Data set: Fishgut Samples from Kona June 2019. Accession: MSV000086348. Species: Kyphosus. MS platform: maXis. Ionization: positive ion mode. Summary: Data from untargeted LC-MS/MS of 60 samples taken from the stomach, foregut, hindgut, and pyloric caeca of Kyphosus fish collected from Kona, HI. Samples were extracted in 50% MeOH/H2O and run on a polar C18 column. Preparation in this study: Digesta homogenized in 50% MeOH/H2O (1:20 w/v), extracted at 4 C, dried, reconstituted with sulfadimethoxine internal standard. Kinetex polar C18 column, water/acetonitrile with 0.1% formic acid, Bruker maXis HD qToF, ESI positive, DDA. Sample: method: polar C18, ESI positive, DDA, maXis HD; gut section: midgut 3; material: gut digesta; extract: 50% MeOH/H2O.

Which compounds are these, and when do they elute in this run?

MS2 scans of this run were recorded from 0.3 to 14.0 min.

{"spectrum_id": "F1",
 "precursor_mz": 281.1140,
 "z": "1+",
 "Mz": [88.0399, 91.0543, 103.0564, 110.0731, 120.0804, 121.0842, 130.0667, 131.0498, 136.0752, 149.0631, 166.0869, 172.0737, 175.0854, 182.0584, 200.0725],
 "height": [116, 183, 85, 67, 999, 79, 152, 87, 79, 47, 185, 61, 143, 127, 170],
 "annotation": ["C3H6NO2+", "C7H7+ benzyl/tropylium", "", "", "", "", "", "C9H7O+", "", "", "C9H12NO2+", "", "", "C9H10O4+•", ""]}
Assignment: Putatively Asp-Phe (C13H16N2O5, [M+H]+): NC(CC(=O)O)C(O)=NC(Cc1ccccc1)C(=O)O. Belongs to Organic acids and derivatives > Carboxylic acids and derivatives. Retention time: 2.66 min.

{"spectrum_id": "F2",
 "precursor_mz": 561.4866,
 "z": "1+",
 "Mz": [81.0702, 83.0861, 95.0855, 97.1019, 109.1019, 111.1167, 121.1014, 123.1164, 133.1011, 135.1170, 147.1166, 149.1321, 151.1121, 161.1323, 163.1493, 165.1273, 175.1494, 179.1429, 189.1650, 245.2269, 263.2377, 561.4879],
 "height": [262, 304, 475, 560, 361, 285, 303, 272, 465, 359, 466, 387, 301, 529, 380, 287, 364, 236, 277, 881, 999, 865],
 "annotation": ["C6H9+", "C6H11+", "C7H11+", "C7H13+", "C8H13+", "C8H15+", "C9H13+", "C9H15+", "C10H13+", "C10H15+", "C11H15+", "C11H17+", "C10H15O+", "C12H17+", "C12H19+", "C11H17O+", "C13H19+", "C12H19O+", "C14H21+", "C18H29+", "C18H31O+", "C36H65O4+ precursor"]}
Assignment: The ion is C36H65O4+. Likely class: Fatty Acyls. Retention time: 8.07 min.

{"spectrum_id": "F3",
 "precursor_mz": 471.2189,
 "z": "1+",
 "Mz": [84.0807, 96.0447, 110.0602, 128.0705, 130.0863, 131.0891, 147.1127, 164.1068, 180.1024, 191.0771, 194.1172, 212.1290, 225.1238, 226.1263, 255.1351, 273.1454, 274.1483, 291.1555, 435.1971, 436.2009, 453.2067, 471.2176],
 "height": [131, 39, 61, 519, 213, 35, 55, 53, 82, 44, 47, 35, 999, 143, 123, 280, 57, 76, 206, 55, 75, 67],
 "annotation": ["C5H10N+", "", "C6H8NO+", "C6H10NO2+", "C6H12NO2+", "", "C6H15N2O2+", "C10H14NO+", "C10H14NO2+", "", "C11H16NO2+", "", "C11H17N2O3+", "", "C12H19N2O4+", "C12H21N2O5+", "", "C12H23N2O6+", "C18H31N2O10+", "", "", "C18H35N2O12+ precursor"]}
Assignment: The ion is C18H35N2O12+. Retention time: 0.53 min.

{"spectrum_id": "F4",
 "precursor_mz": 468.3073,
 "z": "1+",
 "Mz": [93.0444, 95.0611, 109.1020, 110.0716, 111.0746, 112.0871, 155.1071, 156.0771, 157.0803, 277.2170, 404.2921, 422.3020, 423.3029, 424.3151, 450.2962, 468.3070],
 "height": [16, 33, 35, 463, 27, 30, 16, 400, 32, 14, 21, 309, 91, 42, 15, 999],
 "annotation": ["", "C5H7N2+", "", "C5H8N3+", "", "C5H10N3+", "", "C6H10N3O2+", "", "", "", "C23H40N3O4+", "", "", "", "C24H42N3O6+ precursor"]}
Assignment: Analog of *NC(Cc1cnc[nH]1)C(=O)O with * = one 13:1 alkyl chain; mass difference +132.0423, +C5H8O4. Likely C24H41N3O6, observed as [M+H]+. The formula is firmer than the structure. Retention time: 4.41 min.

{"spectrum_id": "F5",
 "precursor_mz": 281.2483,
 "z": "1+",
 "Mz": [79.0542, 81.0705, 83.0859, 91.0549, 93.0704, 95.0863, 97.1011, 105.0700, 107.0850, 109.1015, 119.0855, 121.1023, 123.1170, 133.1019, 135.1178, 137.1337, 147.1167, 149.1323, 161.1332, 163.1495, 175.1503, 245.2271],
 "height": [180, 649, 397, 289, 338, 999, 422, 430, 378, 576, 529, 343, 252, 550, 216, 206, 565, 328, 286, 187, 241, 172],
 "annotation": ["C6H7+", "C6H9+", "C6H11+", "C7H7+", "C7H9+", "C7H11+", "C7H13+", "C8H9+", "C8H11+", "C8H13+", "C9H11+", "C9H13+", "C9H15+", "C10H13+", "C10H15+", "C10H17+", "C11H15+", "C11H17+", "", "C12H19+", "", "C18H29+"]}
Assignment: The ion is C18H33O2+. Likely class: Fatty Acyls. Retention time: 8.05 min.

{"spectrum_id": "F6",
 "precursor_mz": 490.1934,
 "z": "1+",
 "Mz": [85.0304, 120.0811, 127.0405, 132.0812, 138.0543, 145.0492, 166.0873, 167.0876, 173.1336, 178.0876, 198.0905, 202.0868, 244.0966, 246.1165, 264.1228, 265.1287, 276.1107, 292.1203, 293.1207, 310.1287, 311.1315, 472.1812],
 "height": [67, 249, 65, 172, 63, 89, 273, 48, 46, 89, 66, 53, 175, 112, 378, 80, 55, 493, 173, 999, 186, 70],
 "annotation": ["", "", "", "C9H10N+", "C7H8NO2+", "C6H9O4+", "C9H12NO2+", "", "C13H17+", "C10H12NO2+", "", "C12H12NO2+", "C14H14NO3+", "", "C14H18NO4+", "", "", "", "", "C15H20NO6+", "", "C21H30NO11+"]}
Assignment: Ion C21H32NO12+, likely [M+H]+ of C21H31NO12; structure open. Likely class: Carboxylic acids and derivatives. Retention time: 1.43 min.
Ranked candidates for C21H31NO12 [M+H]+: O=C(O)C(Cc1ccccc1)NCC1(O)OCC(O)C(OC2OC(CO)C(O)C(O)C2O)C1O (0.24) | O=C(O)C(Cc1ccccc1)NCC1(O)OC(CO)C(OC2OC(CO)C(O)C(O)C2O)C1O (in silico) (0.06) | not listed (0.70)

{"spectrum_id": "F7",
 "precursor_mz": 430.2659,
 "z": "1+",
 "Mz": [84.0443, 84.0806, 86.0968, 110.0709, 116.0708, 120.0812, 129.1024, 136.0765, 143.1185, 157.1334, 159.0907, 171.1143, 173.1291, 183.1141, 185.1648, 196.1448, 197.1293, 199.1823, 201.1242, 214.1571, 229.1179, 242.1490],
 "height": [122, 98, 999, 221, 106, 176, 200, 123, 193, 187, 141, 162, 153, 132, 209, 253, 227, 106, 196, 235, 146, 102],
 "annotation": ["C4H6NO+", "C5H10N+", "C5H12N+", "C5H8N3+", "C5H10NO2+", "", "C6H13N2O+", "C8H10NO+", "C7H15N2O+", "C8H17N2O+", "", "", "C8H17N2O2+", "C9H15N2O2+", "C10H21N2O+", "C10H18N3O+", "C10H17N2O2+", "", "C9H17N2O3+", "", "C10H17N2O4+", ""]}
Assignment: Ion C19H36N5O6+, likely [M+H]+ of C19H35N5O6; structure open. Retention time: 3.66 min.
Ranked candidates for C19H35N5O6 [M+H]+: CC(C)CC(NC(=O)C(N)CCC(N)=O)C(=O)NC(CC(C)C)C(=O)NCC(=O)O (0.15) | not listed (0.85)

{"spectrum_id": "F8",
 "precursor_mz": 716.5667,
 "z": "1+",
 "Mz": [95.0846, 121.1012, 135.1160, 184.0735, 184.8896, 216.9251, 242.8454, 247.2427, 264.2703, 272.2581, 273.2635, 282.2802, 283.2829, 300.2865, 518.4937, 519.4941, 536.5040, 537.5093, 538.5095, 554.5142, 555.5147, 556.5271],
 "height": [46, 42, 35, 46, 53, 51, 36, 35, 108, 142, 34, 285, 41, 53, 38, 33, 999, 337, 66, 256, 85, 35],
 "annotation": ["", "C9H13+", "", "", "", "", "", "", "", "C16H34NO2+", "", "C18H36NO+", "", "", "", "", "C34H66NO3+", "", "", "C34H68NO4+", "", ""]}
Assignment: Ion C40H78NO9+, likely [M+H]+ of C40H77NO9; structure open. Likely class: Sphingolipids. Retention time: 9.55 min.

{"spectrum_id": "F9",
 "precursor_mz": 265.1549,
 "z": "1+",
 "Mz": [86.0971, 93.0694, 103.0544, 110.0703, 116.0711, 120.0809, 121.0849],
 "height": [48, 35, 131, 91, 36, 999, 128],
 "annotation": ["C5H12N+", "", "C8H7+", "", "", "", ""]}
Assignment: [M+H]+ of C14H20N2O3: Phenylalanylvaline, CC(C)C(NC(=O)C(N)Cc1ccccc1)C(=O)O, or an isomer much like it. Likely class: Carboxylic acids and derivatives. Retention time: 3.31 min.
Ranked candidates for C14H20N2O3 [M+H]+: Phenylalanylvaline, CC(C)C(NC(=O)C(N)Cc1ccccc1)C(=O)O (0.91) | not listed (0.09)

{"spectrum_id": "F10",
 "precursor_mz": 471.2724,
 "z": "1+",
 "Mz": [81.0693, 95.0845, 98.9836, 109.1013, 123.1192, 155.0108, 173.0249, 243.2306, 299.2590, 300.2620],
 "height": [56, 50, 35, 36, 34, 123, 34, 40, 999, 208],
 "annotation": ["C6H9+", "", "", "", "", "C3H8O5P+", "", "", "C18H35O3+", ""]}
Assignment: [M+H]+ of LPG 15:0, C21H43O9P. Retention time: 6.74 min.

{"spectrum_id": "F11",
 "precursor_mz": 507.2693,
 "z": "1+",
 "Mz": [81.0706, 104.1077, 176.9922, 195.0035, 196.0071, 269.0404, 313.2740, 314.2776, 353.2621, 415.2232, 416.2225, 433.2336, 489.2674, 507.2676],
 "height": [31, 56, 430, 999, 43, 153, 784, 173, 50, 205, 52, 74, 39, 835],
 "annotation": ["", "", "C3H7NaO5P+", "C3H9NaO6P+", "", "C6H15NaO8P+", "C19H37O3+", "", "", "C19H37NaO6P+", "", "C19H39NaO7P+", "", "C22H45NaO9P+ precursor"]}
Assignment: [M+Na]+ of LPG 16:0, C22H45O9P. Retention time: 7.34 min.

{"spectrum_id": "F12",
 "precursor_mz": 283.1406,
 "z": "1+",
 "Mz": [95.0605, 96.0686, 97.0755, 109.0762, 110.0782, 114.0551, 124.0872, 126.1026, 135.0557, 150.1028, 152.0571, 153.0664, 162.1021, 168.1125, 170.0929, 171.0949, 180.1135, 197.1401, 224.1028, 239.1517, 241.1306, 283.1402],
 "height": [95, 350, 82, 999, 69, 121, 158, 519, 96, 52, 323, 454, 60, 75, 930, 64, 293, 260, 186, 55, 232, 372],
 "annotation": ["C5H7N2+", "", "C5H9N2+", "C6H9N2+", "", "C5H8NO2+", "C6H10N3+", "C6H12N3+", "C7H7N2O+", "C8H12N3+", "", "C7H9N2O2+", "", "", "C7H12N3O2+", "", "C9H14N3O+", "C9H17N4O+", "C10H14N3O3+", "C11H19N4O2+", "C10H17N4O3+", "C12H19N4O4+ precursor"]}
Assignment: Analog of Anserine (Cn1cncc1CC(NC(=O)CCN)C(=O)O); mass difference +42.0106, +C2H2O. Ion C12H19N4O4+, neutral C12H18N4O4. Treat the relationship as a lead only. Retention time: 0.65 min.

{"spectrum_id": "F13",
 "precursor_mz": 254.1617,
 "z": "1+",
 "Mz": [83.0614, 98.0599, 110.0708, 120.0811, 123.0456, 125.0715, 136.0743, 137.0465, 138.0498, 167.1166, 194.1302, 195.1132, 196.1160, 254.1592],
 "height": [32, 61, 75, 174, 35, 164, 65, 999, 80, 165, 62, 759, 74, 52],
 "annotation": ["", "C5H8NO+", "C5H8N3+", "", "", "C6H9N2O+", "", "C5H5N4O+", "", "C7H13N5+•", "C10H16N3O+", "C10H15N2O2+", "", "C11H20N5O2+ precursor"]}
Assignment: Ion C11H20N5O2+, likely [M+H]+ of C11H19N5O2; structure open. Likely class: Carboxylic acids and derivatives. Retention time: 1.13 min.
Ranked candidates for C11H19N5O2 [M+H]+: Verpacamide A, NC(N)=NCCCC1NC(=O)C2CCCN2C1=O (0.51) | not listed (0.49)

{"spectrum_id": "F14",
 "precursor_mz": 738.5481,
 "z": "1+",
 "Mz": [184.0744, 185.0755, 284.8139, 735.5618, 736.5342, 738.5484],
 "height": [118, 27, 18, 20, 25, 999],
 "annotation": ["C5H15NO4P+", "", "", "", "", "C42H77NO7P+ precursor"]}
Assignment: Level 3: PC O-34:5 | C42H76NO7P | [M+H]+. Retention time: 9.56 min.

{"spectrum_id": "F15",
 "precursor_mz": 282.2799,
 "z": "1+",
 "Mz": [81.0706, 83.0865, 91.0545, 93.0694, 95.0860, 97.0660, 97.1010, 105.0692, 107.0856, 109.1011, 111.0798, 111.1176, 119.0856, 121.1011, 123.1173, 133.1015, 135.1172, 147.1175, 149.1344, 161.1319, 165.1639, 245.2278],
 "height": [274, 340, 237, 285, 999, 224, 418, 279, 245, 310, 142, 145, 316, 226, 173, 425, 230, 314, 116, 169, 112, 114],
 "annotation": ["C6H9+", "C6H11+", "C7H7+", "C7H9+", "C7H11+", "C6H9O+", "C7H13+", "C8H9+", "C8H11+", "C8H13+", "C7H11O+", "C8H15+", "C9H11+", "C9H13+", "C9H15+", "C10H13+", "C10H15+", "C11H15+", "", "", "C12H21+", ""]}
Assignment: The ion is C18H36NO+. Retention time: 8.10 min.

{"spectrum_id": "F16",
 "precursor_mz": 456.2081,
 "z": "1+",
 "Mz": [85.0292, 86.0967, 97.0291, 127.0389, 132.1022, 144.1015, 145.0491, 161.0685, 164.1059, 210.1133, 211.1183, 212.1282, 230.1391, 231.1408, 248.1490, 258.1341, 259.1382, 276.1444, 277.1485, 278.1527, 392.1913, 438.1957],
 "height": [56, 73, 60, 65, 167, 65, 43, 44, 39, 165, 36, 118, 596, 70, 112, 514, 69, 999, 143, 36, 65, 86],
 "annotation": ["C4H5O2+", "C5H12N+", "C5H5O2+", "C6H7O3+", "C6H14NO2+", "C7H14NO2+", "C6H9O4+", "", "", "C11H16NO3+", "", "C11H18NO3+", "C11H20NO4+", "", "C11H22NO5+", "C12H20NO5+", "", "C12H22NO6+", "", "", "C17H30NO9+", ""]}
Assignment: Ion C18H34NO12+, likely [M+H]+ of C18H33NO12; structure open. Retention time: 0.97 min.
Ranked candidates for C18H33NO12 [M+H]+: CC(C)CC(NCC1(O)OCC(O)C(OC2OC(CO)C(O)C(O)C2O)C1O)C(=O)O (0.23) | CC(C)CC(NCC1(O)OC(CO)C(OC2OC(CO)C(O)C(O)C2O)C1O)C(=O)O (0.13) | not listed (0.64)

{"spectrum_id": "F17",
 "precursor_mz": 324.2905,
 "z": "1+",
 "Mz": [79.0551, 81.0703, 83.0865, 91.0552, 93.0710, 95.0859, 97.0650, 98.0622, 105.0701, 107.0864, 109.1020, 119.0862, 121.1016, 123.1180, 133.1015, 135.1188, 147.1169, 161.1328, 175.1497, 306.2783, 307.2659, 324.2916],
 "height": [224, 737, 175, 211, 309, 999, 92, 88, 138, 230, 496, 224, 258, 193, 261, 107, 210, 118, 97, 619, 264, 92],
 "annotation": ["C6H7+", "C6H9+", "C6H11+", "C7H7+", "C7H9+", "C7H11+", "C6H9O+", "", "C8H9+", "C8H11+", "C8H13+", "C9H11+", "C9H13+", "C9H15+", "C10H13+", "", "C11H15+", "C12H17+", "", "", "", "C20H38NO2+ precursor"]}
Assignment: The ion is C20H38NO2+. Retention time: 7.23 min.

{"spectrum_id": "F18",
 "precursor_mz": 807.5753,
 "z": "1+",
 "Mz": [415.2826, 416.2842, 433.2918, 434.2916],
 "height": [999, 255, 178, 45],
 "annotation": ["C24H40NaO4+", "", "C24H42NaO5+", ""]}
Assignment: The ion is C48H80NaO8+. Likely class: Steroids and steroid derivatives. Retention time: 6.22 min.

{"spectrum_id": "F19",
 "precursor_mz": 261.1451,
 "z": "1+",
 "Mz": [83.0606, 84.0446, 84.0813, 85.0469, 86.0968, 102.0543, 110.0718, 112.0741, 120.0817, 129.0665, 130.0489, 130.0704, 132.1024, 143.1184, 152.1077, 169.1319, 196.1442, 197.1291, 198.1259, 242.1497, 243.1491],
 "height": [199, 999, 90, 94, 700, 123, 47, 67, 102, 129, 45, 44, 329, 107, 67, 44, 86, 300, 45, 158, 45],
 "annotation": ["C4H7N2+", "C4H6NO+", "C5H10N+", "", "C5H12N+", "C4H8NO2+", "", "", "", "C5H9N2O2+", "", "", "C6H14NO2+", "C7H15N2O+", "C9H14NO+", "", "", "C10H17N2O2+", "", "", ""]}
Assignment: Ion C11H21N2O5+, likely [M+H]+ of C11H20N2O5; structure open. Likely class: Carboxylic acids and derivatives. Retention time: 1.54 min.
Ranked candidates for C11H20N2O5 [M+H]+: glutamylisoleucine, CCC(C)C(NC(=O)C(N)CCC(=O)O)C(=O)O (0.43) | Glu-Leu, CC(C)CC(NC(=O)C(N)CCC(=O)O)C(=O)O (0.03) | gamma-Glu-Ile, CCC(C)C(NC(=O)CCC(N)C(=O)O)C(=O)O (0.03) | not listed (0.51)

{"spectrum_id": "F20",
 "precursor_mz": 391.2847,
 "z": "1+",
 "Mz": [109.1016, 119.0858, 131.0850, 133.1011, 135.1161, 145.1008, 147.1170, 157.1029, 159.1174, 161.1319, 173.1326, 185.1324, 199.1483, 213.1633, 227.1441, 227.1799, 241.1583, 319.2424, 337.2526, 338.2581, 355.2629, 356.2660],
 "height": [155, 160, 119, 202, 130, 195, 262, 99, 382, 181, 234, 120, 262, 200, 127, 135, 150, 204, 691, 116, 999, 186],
 "annotation": ["C8H13+", "C9H11+", "C10H11+", "C10H13+", "", "C11H13+", "C11H15+", "", "C12H15+", "C12H17+", "C13H17+", "C14H17+", "C15H19+", "C16H21+", "", "C17H23+", "", "C24H31+", "C24H33O+", "", "C24H35O2+", ""]}
Assignment: Ion C24H39O4+, likely [M+H]+ of C24H38O4; structure open. Likely class: Steroids and steroid derivatives. Retention time: 5.86 min.
Ranked candidates: CC(CCC(=O)O)C1CCC2C3CC(=O)C4CC(O)CCC4(C)C3CCC12C as [M+H]+ (0.16) | 3beta,7beta-Dihydroxychol-5-en-24-oic Acid, CC(CCC(=O)O)C1CCC2C3C(O)C=C4CC(O)CCC4(C)C3CCC12C as [M+H]+ (0.06) | Muricholic acid, CC(CCC(=O)O)C1CCC2C3C(O)C(O)C4CC(O)CCC4(C)C3CCC12C as [M+H-H2O]+ (0.04) | 12alpha-hydroxy-3-oxo-5beta-cholan-24-oate, CC(CCC(=O)O)C1CCC2C3CCC4CC(=O)CCC4(C)C3CC(O)C12C as [M+H]+ (0.04) | not listed (0.70)

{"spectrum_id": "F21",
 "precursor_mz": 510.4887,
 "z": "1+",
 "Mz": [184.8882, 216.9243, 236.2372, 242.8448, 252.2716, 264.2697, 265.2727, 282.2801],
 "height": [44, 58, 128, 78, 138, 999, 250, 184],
 "annotation": ["", "", "C16H30N+", "", "", "C18H34N+", "", "C18H36NO+"]}
Assignment: Cer 18:1;O2/14:0, C32H63NO3, [M+H]+; ceramide by its class-specific fragments. Retention time: 10.41 min.

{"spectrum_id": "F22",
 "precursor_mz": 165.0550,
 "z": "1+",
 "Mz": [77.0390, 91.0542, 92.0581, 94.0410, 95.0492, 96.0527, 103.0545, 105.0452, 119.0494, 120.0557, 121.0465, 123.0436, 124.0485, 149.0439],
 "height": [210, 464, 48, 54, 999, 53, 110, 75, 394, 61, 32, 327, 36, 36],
 "annotation": ["C6H5+", "C7H7+", "", "", "C6H7O+", "", "C8H7+", "", "C8H7O+", "", "", "C7H7O2+", "", ""]}
Assignment: The ion is C9H9O3+. Retention time: 0.89 min.

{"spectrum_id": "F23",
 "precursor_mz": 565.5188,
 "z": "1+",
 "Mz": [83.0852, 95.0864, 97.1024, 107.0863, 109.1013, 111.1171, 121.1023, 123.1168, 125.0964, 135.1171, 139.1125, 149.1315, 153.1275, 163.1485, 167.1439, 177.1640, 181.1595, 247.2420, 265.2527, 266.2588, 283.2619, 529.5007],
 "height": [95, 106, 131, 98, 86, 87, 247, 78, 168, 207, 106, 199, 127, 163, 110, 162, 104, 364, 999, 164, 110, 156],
 "annotation": ["C6H11+", "C7H11+", "C7H13+", "C8H11+", "C8H13+", "C8H15+", "C9H13+", "C9H15+", "C8H13O+", "C10H15+", "C9H15O+", "", "C10H17O+", "C12H19+", "C11H19O+", "C13H21+", "C12H21O+", "C18H31+", "C18H33O+", "", "", "C36H65O2+"]}
Assignment: The ion is C36H69O4+. Likely class: Fatty Acyls. Retention time: 8.60 min.

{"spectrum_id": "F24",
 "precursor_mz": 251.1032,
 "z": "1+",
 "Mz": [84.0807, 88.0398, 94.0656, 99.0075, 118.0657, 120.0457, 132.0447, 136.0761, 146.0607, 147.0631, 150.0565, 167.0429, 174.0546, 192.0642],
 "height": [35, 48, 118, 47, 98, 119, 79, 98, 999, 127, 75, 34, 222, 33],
 "annotation": ["", "C3H6NO2+", "C6H8N+", "C4H3O3+", "", "", "C8H6NO+", "C8H10NO+", "C9H8NO+", "", "", "", "C10H8NO2+", ""]}
Assignment: [M+H]+ of C12H14N2O4; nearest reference c1cccc(C(=O)CC(NC(C)=O)C(=O)O)c1N, or a close isomer. Retention time: 3.92 min.

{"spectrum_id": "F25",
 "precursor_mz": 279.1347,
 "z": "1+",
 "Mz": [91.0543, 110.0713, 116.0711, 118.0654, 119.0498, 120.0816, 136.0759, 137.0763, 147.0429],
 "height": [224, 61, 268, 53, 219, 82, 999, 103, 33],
 "annotation": ["C7H7+", "", "C5H10NO2+", "C8H8N+", "C8H7O+", "", "C8H10NO+", "", ""]}
Assignment: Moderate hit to tyrosyl-proline, NC(Cc1ccc(O)cc1)C(=O)N1CCCC1C(=O)O; C14H18N2O4 as [M+H]+. The formula is firmer than the structure. Compound class: Organic acids and derivatives > Carboxylic acids and derivatives. Retention time: 2.06 min.

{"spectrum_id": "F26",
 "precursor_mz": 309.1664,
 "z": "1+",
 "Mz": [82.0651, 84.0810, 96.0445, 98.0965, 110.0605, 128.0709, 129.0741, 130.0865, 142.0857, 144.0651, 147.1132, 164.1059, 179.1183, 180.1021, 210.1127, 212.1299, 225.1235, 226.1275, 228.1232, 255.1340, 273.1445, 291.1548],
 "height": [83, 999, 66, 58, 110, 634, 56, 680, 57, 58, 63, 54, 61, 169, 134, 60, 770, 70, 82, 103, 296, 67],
 "annotation": ["C5H8N+", "C5H10N+", "C5H6NO+", "C6H12N+", "C6H8NO+", "C6H10NO2+", "", "C6H12NO2+", "", "C6H10NO3+", "C6H15N2O2+", "", "", "C10H14NO2+", "", "", "C11H17N2O3+", "", "", "C12H19N2O4+", "C12H21N2O5+", "C12H23N2O6+"]}
Assignment: Formula C12H24N2O7, ion [M+H]+. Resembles fructosyl-lysine (NC(CCCCNCC(=O)C(O)C(O)C(O)CO)C(=O)O) but not peak for peak; possibly an isomer. Compound class: Carboxylic acids and derivatives. Retention time: 0.53 min.

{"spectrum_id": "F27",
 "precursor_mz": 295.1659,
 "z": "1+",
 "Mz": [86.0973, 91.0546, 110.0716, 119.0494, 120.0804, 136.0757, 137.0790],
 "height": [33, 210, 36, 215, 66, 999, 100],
 "annotation": ["C5H12N+", "C7H7+", "", "C8H7O+", "", "C8H10NO+", ""]}
Assignment: [M+H]+, C15H22N2O4, CC(C)CC(NC(=O)C(N)Cc1ccc(O)cc1)C(=O)O, H-Tyr-Leu-OH [level 2] The spectrum does not separate it from H-Tyr-Ile-OH (CCC(C)C(NC(=O)C(N)Cc1ccc(O)cc1)C(=O)O). (Carboxylic acids and derivatives). Retention time: 3.43 min.
